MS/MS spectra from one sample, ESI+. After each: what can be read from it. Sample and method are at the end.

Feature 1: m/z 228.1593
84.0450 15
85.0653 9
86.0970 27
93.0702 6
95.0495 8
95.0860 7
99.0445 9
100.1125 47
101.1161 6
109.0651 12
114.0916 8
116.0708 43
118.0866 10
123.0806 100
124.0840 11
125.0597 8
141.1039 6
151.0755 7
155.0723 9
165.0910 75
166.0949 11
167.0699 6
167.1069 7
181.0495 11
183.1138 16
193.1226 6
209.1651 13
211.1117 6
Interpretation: Composition C12H22NO3+; not identified further. tR 1.4 min.
Peaks:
  m/z 193.1226 C12H17O2+ loss of H2O + NH3
  m/z 167.1069 C10H15O2+ loss of C2H7NO
  m/z 165.0910 C10H13O2+ loss of C2H9NO
  m/z 151.0755 C9H11O2+ loss of C3H11NO
  m/z 125.0597 C7H9O2+
  m/z 118.0866 C5H12NO2+
  m/z 116.0708 C5H10NO2+
  m/z 114.0916 C6H12NO+
  m/z 109.0651 C7H9O+
  m/z 100.1125 C6H14N+
  m/z 99.0445 C5H7O2+
  m/z 95.0860 C7H11+
  m/z 95.0495 C6H7O+
  m/z 93.0702 C7H9+
  m/z 86.0970 C5H12N+
  m/z 85.0653 C5H9O+
  m/z 84.0450 C4H6NO+

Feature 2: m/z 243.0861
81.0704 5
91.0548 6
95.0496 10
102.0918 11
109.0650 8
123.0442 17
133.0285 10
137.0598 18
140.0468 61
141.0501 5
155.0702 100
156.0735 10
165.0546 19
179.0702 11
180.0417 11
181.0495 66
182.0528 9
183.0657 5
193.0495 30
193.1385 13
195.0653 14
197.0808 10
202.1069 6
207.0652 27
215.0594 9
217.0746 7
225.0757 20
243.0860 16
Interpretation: C11H15O6+; most likely C11H14O6 as [M+H]+. No structure assigned. Class: Organooxygen compounds. tR 1.3 min.
Peaks:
  m/z 243.0860 C11H15O6+ precursor
  m/z 225.0757 C11H13O5+ loss of H2O
  m/z 207.0652 C11H11O4+ loss of 2 H2O
  m/z 197.0808 C10H13O4+ loss of CH2O2
  m/z 195.0653 C10H11O4+ loss of CH4O2
  m/z 193.0495 C10H9O4+ loss of CH6O2
  m/z 183.0657 C9H11O4+ loss of C2H4O2
  m/z 181.0495 C9H9O4+ loss of C2H6O2
  m/z 180.0417 C9H8O4+•
  m/z 179.0702 C10H11O3+ loss of CH2O2 + H2O
  m/z 165.0546 C9H9O3+ loss of C2H6O3
  m/z 155.0702 C8H11O3+ loss of C3H4O3
  m/z 140.0468 C7H8O3+•
  m/z 137.0598 C8H9O2+
  m/z 133.0285 C8H5O2+
  m/z 123.0442 C7H7O2+
  m/z 109.0650 C7H9O+
  m/z 95.0496 C6H7O+
  m/z 91.0548 C7H7+
  m/z 81.0704 C6H9+
Structure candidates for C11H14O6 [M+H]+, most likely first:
  2,3-dihydroxy-1-(4-hydroxy-3,5-dimethoxyphenyl)propan-1-one, COc1cc(C(=O)C(O)CO)cc(OC)c1O, p=48%
  methyl 2-hydroxy-2-(4-hydroxy-3,5-dimethoxyphenyl)acetate, COC(=O)C(O)c1cc(OC)c(O)c(OC)c1, p=4%
  none of these, p=48%

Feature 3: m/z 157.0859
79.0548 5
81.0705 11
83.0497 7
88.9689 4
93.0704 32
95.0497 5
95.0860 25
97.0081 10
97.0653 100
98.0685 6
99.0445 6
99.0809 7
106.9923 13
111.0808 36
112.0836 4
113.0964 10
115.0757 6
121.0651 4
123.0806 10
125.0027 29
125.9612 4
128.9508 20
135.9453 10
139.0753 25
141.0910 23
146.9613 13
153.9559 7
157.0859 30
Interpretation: Composition C8H13O3+; not identified further. tR 1.3 min.
Peaks:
  m/z 157.0859 C8H13O3+ precursor
  m/z 139.0753 C8H11O2+ loss of H2O
  m/z 121.0651 C8H9O+ loss of 2 H2O
  m/z 115.0757 C6H11O2+ loss of C2H2O
  m/z 113.0964 C7H13O+ loss of CO2
  m/z 111.0808 C7H11O+ loss of CH2O2
  m/z 99.0809 C6H11O+ loss of C2H2O2
  m/z 99.0445 C5H7O2+ loss of C3H6O
  m/z 97.0653 C6H9O+ loss of C2H4O2
  m/z 95.0860 C7H11+ loss of CH2O3
  m/z 95.0497 C6H7O+ loss of C2H6O2
  m/z 93.0704 C7H9+ loss of CH2O2 + H2O
  m/z 83.0497 C5H7O+ loss of C3H6O2
  m/z 81.0705 C6H9+ loss of C2H4O3
  m/z 79.0548 C6H7+ loss of C2H6O3

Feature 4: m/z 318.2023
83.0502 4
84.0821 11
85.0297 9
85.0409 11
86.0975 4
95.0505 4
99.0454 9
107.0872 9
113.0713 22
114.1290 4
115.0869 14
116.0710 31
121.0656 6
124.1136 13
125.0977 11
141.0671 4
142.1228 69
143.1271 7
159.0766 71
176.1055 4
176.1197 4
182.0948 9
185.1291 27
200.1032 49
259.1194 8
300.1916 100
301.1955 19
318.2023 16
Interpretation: Formula only (level 4): C14H27N3O5, [M+H]+. tR 1.3 min.
Peaks:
  m/z 318.2023 C14H28N3O5+ precursor
  m/z 300.1916 C14H26N3O4+ loss of H2O
  m/z 200.1032 C8H14N3O3+
  m/z 185.1291 C9H17N2O2+
  m/z 159.0766 C6H11N2O3+
  m/z 142.1228 C8H16NO+
  m/z 121.0656 C8H9O+
  m/z 116.0710 C5H10NO2+
  m/z 115.0869 C5H11N2O+
  m/z 113.0713 C5H9N2O+

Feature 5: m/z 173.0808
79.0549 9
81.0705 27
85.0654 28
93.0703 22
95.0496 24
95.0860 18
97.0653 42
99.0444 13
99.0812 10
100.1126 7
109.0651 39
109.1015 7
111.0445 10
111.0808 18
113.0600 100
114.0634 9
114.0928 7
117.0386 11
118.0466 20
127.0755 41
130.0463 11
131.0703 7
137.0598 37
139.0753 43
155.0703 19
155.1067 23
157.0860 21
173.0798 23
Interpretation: Composition C8H13O4+; not identified further. tR 1.2 min.
Peaks:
  m/z 173.0798 C8H13O4+ precursor
  m/z 155.0703 C8H11O3+ loss of H2O
  m/z 137.0598 C8H9O2+ loss of 2 H2O
  m/z 131.0703 C6H11O3+ loss of C2H2O
  m/z 127.0755 C7H11O2+ loss of CH2O2
  m/z 113.0600 C6H9O2+ loss of C2H4O2
  m/z 111.0808 C7H11O+ loss of CH2O3
  m/z 111.0445 C6H7O2+ loss of C2H6O2
  m/z 109.0651 C7H9O+ loss of CH2O2 + H2O
  m/z 99.0812 C6H11O+ loss of C2H2O3
  m/z 99.0444 C5H7O2+ loss of C3H6O2
  m/z 97.0653 C6H9O+ loss of C2H4O3
  m/z 95.0860 C7H11+ loss of CH2O4
  m/z 95.0496 C6H7O+ loss of C2H6O3
  m/z 93.0703 C7H9+ loss of CH4O4
  m/z 85.0654 C5H9O+ loss of C3H4O3
  m/z 81.0705 C6H9+ loss of C2H4O4
  m/z 79.0549 C6H7+ loss of C2H6O4

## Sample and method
Organism or sample type: Homo sapiens
Instrument: Q Exactive
Preparation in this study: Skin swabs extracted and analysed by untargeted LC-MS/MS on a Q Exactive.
Material: skin swab
Dataset: MS Person Group 2
